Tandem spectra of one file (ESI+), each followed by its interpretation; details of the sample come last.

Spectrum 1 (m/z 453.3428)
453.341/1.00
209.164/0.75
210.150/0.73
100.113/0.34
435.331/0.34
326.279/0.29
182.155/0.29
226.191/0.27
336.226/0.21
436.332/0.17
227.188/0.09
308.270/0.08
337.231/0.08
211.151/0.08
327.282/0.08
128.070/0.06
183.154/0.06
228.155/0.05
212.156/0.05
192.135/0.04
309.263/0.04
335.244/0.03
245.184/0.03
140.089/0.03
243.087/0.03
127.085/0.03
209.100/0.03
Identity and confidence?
Ion formula C24H45N4O4+; adduct and structure open. Likely class: Lactams. Estimated probability 1.00. Retention time: 192 s.
Fragment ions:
- 453.341 precursor
- 435.331 C24H43N4O3+ loss of H2O
- 336.226 C18H30N3O3+ loss of C6H15NO
- 335.244 C18H31N4O2+ loss of C6H14O2
- 326.279 C18H36N3O2+ loss of C6H9NO2
- 309.263 C17H33N4O+ loss of C7H12O3
- 308.270 C18H34N3O+ loss of C6H11NO3
- 245.184 C12H25N2O3+
- 226.191 C12H24N3O+
- 210.150 C12H20NO2+
- 209.164 C12H21N2O+
- 192.135 C7H18N3O3+
- 182.155 C11H20NO+
- 128.070 C6H10NO2+
- 100.113 C6H14N+

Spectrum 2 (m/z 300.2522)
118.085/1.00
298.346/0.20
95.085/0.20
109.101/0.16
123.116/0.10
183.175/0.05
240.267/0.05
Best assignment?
C17H33NO3, [M+H]+: Val-C12:0 or an isomer (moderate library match). CCCCCCCCCCCC(=O)NC(C(=O)O)C(C)C The spectrum does not place double bonds or branches. Retention time: 376 s.
Fragment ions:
- 183.175 C12H23O+ loss of C5H11NO2
- 123.116 C9H15+ loss of C8H19NO3
- 118.085 C5H12NO2+ loss of C12H22O
- 109.101 C8H13+ loss of C9H21NO3
- 95.085 C7H11+

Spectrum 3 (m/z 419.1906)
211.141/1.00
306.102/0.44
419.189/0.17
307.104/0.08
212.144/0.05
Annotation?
Ion C18H28N4NaO6+, likely [M+Na]+ of C18H28N4O6; structure open. Likely class: Polypeptides. Another ion of the same compound would help confirm this. Estimated probability 0.90. Retention time: 166 s.

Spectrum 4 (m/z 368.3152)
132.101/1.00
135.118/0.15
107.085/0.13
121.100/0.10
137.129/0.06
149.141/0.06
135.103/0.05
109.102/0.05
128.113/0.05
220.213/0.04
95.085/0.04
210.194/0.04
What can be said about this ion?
Ion C22H42NO3+, likely [M+H]+ of C22H41NO3; structure open. Estimated probability 0.97. Retention time: 467 s.
Fragment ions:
- 135.118 C10H15+
- 135.103 C6H15O3+
- 132.101 C6H14NO2+
- 121.100 C9H13+
- 109.102 C8H13+
- 107.085 C8H11+
- 95.085 C7H11+

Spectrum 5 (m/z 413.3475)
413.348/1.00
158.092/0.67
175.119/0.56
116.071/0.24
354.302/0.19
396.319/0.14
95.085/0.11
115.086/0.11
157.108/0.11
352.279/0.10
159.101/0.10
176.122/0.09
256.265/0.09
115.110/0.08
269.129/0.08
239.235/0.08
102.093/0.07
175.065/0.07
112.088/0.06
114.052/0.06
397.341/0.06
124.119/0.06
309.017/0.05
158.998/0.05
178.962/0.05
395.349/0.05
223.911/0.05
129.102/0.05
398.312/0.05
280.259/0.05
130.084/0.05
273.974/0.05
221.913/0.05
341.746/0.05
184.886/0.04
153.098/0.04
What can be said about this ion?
Ion C22H45N4O3+, likely [M+H]+ of C22H44N4O3; structure open. Estimated probability 0.99. Retention time: 740 s.
Chance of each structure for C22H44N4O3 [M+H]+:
- C16:0 N-Acyl Arginine, CCCCCCCCCCCCCCCC(=O)NC(CCCN=C(N)N)C(=O)O 0.23
- CCCCCCCCCCCCCCCC(=O)N(CCCC(N)C(=O)O)C(=N)N 0.06
- none of these 0.71
Fragment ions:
- 413.348 precursor
- 396.319 C22H42N3O3+ loss of NH3
- 354.302 C21H40NO3+ loss of CH5N3
- 256.265 C16H34NO+ loss of C6H11N3O2
- 175.119 C6H15N4O2+
- 159.101 C8H15O3+
- 158.092 C6H12N3O2+
- 157.108 C6H13N4O+
- 129.102 C6H13N2O+
- 116.071 C5H10NO2+
- 115.086 C5H11N2O+
- 95.085 C7H11+

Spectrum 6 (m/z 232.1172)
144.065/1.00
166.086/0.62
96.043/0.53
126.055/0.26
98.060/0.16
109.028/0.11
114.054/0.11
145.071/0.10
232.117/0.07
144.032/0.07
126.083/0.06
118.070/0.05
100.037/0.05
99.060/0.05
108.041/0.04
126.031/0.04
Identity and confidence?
Ion formula C10H18NO5+; adduct and structure open. Likely class: Organooxygen compounds. Estimated probability 1.00. Retention time: 386 s.
Fragment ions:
- 232.117 precursor
- 166.086 C9H12NO2+ loss of CH6O3
- 144.065 C6H10NO3+ loss of C4H8O2
- 126.055 C6H8NO2+ loss of C4H10O3
- 114.054 C5H8NO2+ loss of C5H10O3
- 109.028 C6H5O2+ loss of C4H13NO3
- 98.060 C5H8NO+ loss of C5H10O4
- 96.043 C5H6NO+ loss of C5H12O4

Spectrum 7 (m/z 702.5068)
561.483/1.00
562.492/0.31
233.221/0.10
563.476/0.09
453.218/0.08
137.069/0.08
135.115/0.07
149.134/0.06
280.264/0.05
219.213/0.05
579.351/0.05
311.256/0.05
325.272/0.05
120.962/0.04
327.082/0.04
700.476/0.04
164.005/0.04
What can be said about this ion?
phosphatidylethanolamine; PE 33:2; C38H72NO8P; [M+H]+. Only the total of carbons and double bonds is known. Retention time: 731 s.
Fragment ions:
- 563.476 C32H68O5P+ loss of C6H5NO3
- 562.492 C32H69NO4P+ loss of C6H4O4
- 561.483 C36H65O4+ loss of C2H8NO4P
- 325.272 C20H37O3+
- 311.256 C19H35O3+
- 280.264 C18H34NO+

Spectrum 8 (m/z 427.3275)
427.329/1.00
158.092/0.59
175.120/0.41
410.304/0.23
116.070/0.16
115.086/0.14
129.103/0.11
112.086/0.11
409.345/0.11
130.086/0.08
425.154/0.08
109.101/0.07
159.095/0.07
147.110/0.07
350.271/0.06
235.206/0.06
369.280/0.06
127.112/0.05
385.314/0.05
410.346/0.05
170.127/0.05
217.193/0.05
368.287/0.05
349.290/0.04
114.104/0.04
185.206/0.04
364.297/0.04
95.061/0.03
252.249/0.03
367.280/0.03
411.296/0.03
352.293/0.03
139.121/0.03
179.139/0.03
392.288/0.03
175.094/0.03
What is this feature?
Ion C22H43N4O4+, likely [M+H]+ of C22H42N4O4; structure open. Estimated probability 0.99. Retention time: 292 s.
Chance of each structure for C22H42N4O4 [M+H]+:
- CCCCCCCC(=O)CCCCCCCC(=O)NC(CCCNC(=N)N)C(=O)O (in silico) 0.19
- CCCCCCCCC(=O)CCCCCCC(=O)NC(CCCNC(=N)N)C(=O)O (in silico) 0.05
- none of these 0.76
Fragment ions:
- 427.329 precursor
- 411.296 C21H39N4O4+ loss of CH4
- 410.304 C22H40N3O4+ loss of NH3
- 392.288 C22H38N3O3+ loss of H2O + NH3
- 385.314 C20H41N4O3+ loss of C2H2O
- 368.287 C20H38N3O3+ loss of C2H5NO
- 364.297 C21H38N3O2+ loss of CH5NO2
- 352.293 C20H38N3O2+ loss of C2H5NO2
- 350.271 C21H36NO3+ loss of CH7N3O
- 235.206 C16H27O+ loss of C6H16N4O3
- 217.193 C11H25N2O2+
- 179.139 C7H19N2O3+
- 175.120 C6H15N4O2+
- 158.092 C6H12N3O2+
- 130.086 C6H12NO2+
- 129.103 C6H13N2O+
- 127.112 C8H15O+
- 116.070 C5H10NO2+
- 115.086 C5H11N2O+
- 112.086 C5H10N3+
- 109.101 C8H13+
- 95.061 C5H7N2+

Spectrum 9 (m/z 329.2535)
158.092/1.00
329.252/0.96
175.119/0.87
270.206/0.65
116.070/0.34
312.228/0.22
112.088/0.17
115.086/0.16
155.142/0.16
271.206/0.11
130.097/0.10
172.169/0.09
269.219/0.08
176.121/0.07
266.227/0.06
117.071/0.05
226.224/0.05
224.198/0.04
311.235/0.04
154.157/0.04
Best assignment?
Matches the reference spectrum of C10:0 N-Acyl Arginine. Formula C16H32N4O3, ion [M+H]+, structure CCCCCCCCCC(=O)NC(CCCN=C(N)N)C(=O)O. Retention time: 252 s.
Fragment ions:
- 329.252 precursor
- 312.228 C16H30N3O3+ loss of NH3
- 270.206 C15H28NO3+ from *CCCC(NC(=O)CCCCCCCCC)C(=O)O
- 175.119 C6H15N4O2+ from *NC(CCCN=C(N)N)C(=O)O
- 172.169 C10H22NO+ from *NC(=O)CCCCCCCCC
- 158.092 C6H12N3O2+ from *C(CCCN=C(N)N)C(=O)O
- 155.142 C10H19O+ from *C(=O)CCCCCCCCC
- 130.097 C5H12N3O+ loss of C11H21NO2
- 116.070 C5H10NO2+
- 115.086 C5H11N2O+
- 112.088 C5H10N3+

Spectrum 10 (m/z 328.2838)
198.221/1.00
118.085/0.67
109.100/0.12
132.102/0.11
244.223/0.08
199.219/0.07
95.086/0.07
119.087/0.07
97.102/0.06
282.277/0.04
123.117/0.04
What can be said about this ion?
Ion C19H38NO3+, likely [M+H]+ of C19H37NO3; structure open. Likely class: Carboxylic acids and derivatives. Estimated probability 0.84. Retention time: 410 s.
Fragment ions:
- 282.277 C18H36NO+ loss of CH2O2
- 198.221 C13H28N+ loss of C6H10O3
- 132.102 C6H14NO2+ loss of C13H24O
- 123.117 C9H15+
- 118.085 C5H12NO2+
- 109.100 C8H13+
- 97.102 C7H13+
- 95.086 C7H11+

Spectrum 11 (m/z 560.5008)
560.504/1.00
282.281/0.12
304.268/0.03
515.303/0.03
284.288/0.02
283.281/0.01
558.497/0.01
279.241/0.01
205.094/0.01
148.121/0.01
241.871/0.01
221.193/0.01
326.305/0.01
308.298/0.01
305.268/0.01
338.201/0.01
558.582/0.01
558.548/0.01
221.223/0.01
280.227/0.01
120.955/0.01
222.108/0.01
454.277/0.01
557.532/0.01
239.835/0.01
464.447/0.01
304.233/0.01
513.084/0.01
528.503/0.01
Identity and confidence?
Ion C34H67NNaO3+, likely [M+Na]+ of C34H67NO3; structure open. Another ion of the same compound would help confirm this. Estimated probability 0.92. Retention time: 657 s.
Fragment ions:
- 560.504 precursor
- 326.305 C20H40NO2+
- 282.281 C18H36NO+
- 280.227 C17H30NO2+
- 222.108 C10H17NNaO3+

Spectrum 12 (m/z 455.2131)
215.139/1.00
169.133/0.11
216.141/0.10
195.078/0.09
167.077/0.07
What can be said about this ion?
Ion formula C20H31N4O8+; adduct and structure open. Likely class: Polypeptides. Estimated probability 0.99. Retention time: 133 s.
Fragment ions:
- 215.139 C10H19N2O3+
- 169.133 C9H17N2O+

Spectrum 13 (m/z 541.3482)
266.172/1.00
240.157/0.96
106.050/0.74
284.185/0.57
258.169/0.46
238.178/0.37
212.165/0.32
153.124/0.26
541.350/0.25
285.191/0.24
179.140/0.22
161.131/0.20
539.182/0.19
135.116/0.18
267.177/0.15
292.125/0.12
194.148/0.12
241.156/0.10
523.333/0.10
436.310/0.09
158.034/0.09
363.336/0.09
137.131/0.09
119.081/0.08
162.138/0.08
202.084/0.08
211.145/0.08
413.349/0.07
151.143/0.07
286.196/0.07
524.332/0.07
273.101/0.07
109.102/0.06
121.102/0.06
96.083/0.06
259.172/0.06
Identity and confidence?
Ion C28H49N2O8+, likely [M+H]+ of C28H48N2O8; structure open. Estimated probability 0.95. Retention time: 359 s.
Chance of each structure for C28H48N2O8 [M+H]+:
- Serratamolide B, CCCCCCC=CCC1CC(O)=NC(CO)C(=O)OC(CCCCCCC)CC(O)=NC(CO)C(=O)O1 0.19
- none of these 0.81
Fragment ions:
- 541.350 precursor
- 523.333 C28H47N2O7+ loss of H2O
- 363.336 C23H43N2O+ loss of C5H6O7
- 284.185 C15H26NO4+
- 273.101 C18H13N2O+
- 258.169 C13H24NO4+
- 241.156 C12H21N2O3+
- 212.165 C12H22NO2+
- 211.145 C11H19N2O2+
- 179.140 C7H19N2O3+
- 135.116 C10H15+
- 121.102 C9H13+
- 119.081 C4H11N2O2+
- 109.102 C8H13+
- 106.050 C3H8NO3+

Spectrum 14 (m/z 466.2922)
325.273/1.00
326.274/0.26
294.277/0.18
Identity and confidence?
lysophosphatidylethanolamine; LPE 17:1; C22H44NO7P; [M+H]+. Double-bond position and branching are not determined. Retention time: 354 s.
Fragment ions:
- 325.273 C20H37O3+ loss of C2H8NO4P
- 294.277 C19H36NO+ loss of C3H9O6P

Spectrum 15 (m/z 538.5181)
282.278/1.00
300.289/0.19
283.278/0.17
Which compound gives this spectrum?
Ion C34H68NO3+, likely [M+H]+ of C34H67NO3; structure open. Likely class: Fatty Acyls. Estimated probability 0.96. Retention time: 656 s.
Chance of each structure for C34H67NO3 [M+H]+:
- 2-(hexadecanoylamino)ethyl hexadecanoate, CCCCCCCCCCCCCCCC(=O)NCCOC(=O)CCCCCCCCCCCCCCC 0.25
- N-hexadecanoyl-N-(2-hydroxyethyl)hexadecanamide, CCCCCCCCCCCCCCCC(=O)N(CCO)C(=O)CCCCCCCCCCCCCCC 0.06
- none of these 0.69
Fragment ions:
- 300.289 C18H38NO2+
- 282.278 C18H36NO+

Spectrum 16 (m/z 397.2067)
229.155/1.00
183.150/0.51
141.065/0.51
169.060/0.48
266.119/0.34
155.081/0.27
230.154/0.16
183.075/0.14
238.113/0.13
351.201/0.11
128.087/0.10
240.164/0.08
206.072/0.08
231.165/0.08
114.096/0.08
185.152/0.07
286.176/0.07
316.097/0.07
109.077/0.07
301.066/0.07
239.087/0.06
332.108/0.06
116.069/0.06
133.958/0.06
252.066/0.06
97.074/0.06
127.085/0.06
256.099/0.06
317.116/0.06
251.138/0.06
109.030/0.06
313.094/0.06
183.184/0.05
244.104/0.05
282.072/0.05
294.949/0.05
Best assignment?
Ion C18H29N4O6+, likely [M+H]+ of C18H28N4O6; structure open. Likely class: Polypeptides. Estimated probability 0.91. Retention time: 166 s.
Chance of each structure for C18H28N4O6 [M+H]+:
- CCC(C)C(NC(=O)C1CCCN1C(=O)CNC(=O)C1CCC(=O)N1)C(=O)O (in silico) 0.12
- CC(C)CC(NC(=O)C1CCCN1C(=O)CNC(=O)C1CCC(=O)N1)C(=O)O (in silico) 0.06
- none of these 0.82
Fragment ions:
- 351.201 C17H27N4O4+ loss of CH2O2
- 286.176 C13H24N3O4+ loss of C5H5NO2
- 282.072 C11H12N3O6+ loss of C7H17N
- 266.119 C17H16NO2+ loss of CH13N3O4
- 256.099 C15H14NO3+ loss of C3H15N3O3
- 251.138 C13H19N2O3+ loss of C5H10N2O3
- 230.154 C15H20NO+ loss of C3H9N3O5
- 229.155 C11H21N2O3+ loss of C7H8N2O3
- 183.150 C10H19N2O+
- 183.075 C8H11N2O3+
- 169.060 C7H9N2O3+
- 155.081 C7H11N2O2+
- 141.065 C6H9N2O2+
- 127.085 C6H11N2O+
- 109.077 C6H9N2+

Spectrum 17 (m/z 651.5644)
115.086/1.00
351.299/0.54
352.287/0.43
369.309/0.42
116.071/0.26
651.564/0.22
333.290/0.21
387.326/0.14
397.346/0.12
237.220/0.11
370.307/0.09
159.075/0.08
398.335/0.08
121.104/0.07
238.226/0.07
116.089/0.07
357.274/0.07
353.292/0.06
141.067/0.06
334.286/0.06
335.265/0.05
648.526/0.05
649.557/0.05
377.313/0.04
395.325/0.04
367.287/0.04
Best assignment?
Ion C39H75N2O5+, likely [M+H]+ of C39H74N2O5; structure open. Likely class: Carboxylic acids and derivatives. Estimated probability 0.94. Retention time: 708 s.
Chance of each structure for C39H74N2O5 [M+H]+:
- CCCCCCCCC=CCCCCCCCC(=O)OC(CCCCCCCCCCCCC)CC(=O)NC(CCCN)C(=O)O (in silico) 0.09
- CCCCCCCCC=CCCCCCCCC(=O)OC(CCCCCCCC)CCCCCCC(=O)NC(CCCN)C(=O)O 0.07
- none of these 0.84
Fragment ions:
- 395.325 C23H43N2O3+
- 369.309 C21H41N2O3+
- 367.287 C22H39O4+
- 357.274 C19H37N2O4+
- 351.299 C21H39N2O2+
- 333.290 C21H37N2O+
- 237.220 C16H29O+
- 116.071 C5H10NO2+
- 115.086 C5H11N2O+

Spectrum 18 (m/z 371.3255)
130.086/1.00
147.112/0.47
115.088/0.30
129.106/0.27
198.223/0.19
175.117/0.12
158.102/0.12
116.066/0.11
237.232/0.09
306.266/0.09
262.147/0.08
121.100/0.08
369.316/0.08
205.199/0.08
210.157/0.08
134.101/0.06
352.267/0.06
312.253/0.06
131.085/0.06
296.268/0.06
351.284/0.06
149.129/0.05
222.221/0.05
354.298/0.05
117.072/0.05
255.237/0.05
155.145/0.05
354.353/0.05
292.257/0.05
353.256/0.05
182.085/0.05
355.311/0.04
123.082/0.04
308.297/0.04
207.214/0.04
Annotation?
Ion formula C21H43N2O3+; adduct and structure open. Estimated probability 0.96. Retention time: 320 s.
Fragment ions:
- 354.298 C21H40NO3+ loss of NH3
- 312.253 C18H34NO3+ loss of C3H9N
- 308.297 C20H38NO+ loss of CH5NO2
- 237.232 C15H29N2+ loss of C6H14O3
- 222.221 C15H28N+ loss of C6H15NO3
- 198.223 C13H28N+ loss of C8H15NO3
- 149.129 C6H17N2O2+
- 147.112 C6H15N2O2+
- 131.085 C10H11+
- 130.086 C6H12NO2+
- 123.082 C8H11O+
- 121.100 C9H13+

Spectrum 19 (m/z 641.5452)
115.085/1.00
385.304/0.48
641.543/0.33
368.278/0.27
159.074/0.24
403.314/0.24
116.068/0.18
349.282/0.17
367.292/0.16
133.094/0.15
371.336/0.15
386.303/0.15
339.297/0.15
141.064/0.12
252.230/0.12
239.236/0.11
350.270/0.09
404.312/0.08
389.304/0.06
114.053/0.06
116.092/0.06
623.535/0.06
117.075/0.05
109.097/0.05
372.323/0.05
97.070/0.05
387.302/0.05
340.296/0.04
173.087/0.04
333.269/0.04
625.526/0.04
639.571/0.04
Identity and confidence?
Ion C37H73N2O6+, likely [M+H]+ of C37H72N2O6; structure open. Likely class: Carboxylic acids and derivatives. Estimated probability 0.94. Retention time: 739 s.
Fragment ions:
- 641.543 precursor
- 623.535 C37H71N2O5+ loss of H2O
- 403.314 C21H43N2O5+
- 385.304 C21H41N2O4+
- 368.278 C21H38NO4+
- 350.270 C21H36NO3+
- 252.230 C16H30NO+
- 239.236 C16H31O+
- 115.085 C5H11N2O+

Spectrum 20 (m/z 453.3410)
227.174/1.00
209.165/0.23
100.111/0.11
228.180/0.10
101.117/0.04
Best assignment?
Ion formula C24H45N4O4+; adduct and structure open. Estimated probability 0.91. Retention time: 78 s.
Fragment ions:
- 227.174 C12H23N2O2+
- 209.165 C12H21N2O+
- 100.111 C6H14N+

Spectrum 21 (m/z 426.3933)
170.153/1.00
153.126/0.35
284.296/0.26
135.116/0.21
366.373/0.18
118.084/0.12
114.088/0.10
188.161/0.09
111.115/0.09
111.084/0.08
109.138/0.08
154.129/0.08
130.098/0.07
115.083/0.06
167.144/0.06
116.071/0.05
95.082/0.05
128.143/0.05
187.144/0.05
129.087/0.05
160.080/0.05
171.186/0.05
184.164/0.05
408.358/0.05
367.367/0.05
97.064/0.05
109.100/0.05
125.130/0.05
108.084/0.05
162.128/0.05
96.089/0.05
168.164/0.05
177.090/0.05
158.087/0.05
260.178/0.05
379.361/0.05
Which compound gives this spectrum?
Ion formula C26H52NO3+; adduct and structure open. Estimated probability 0.95. Retention time: 530 s.
Fragment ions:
- 366.373 C24H48NO+ loss of C2H4O2
- 284.296 C18H38NO+ loss of C8H14O2
- 170.153 C10H20NO+
- 167.144 C11H19O+
- 162.128 C11H16N+
- 153.126 C10H17O+
- 135.116 C10H15+
- 128.143 C8H18N+
- 116.071 C5H10NO2+
- 109.100 C8H13+
- 97.064 C6H9O+

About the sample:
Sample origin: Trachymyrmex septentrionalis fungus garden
Instrument: maXis
Extract: dichloromethane-methanol 2:1
Method: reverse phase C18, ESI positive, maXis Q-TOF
Material: fungus garden
Latitude and longitude as deposited: 34.92 N, 79.35 W
Project: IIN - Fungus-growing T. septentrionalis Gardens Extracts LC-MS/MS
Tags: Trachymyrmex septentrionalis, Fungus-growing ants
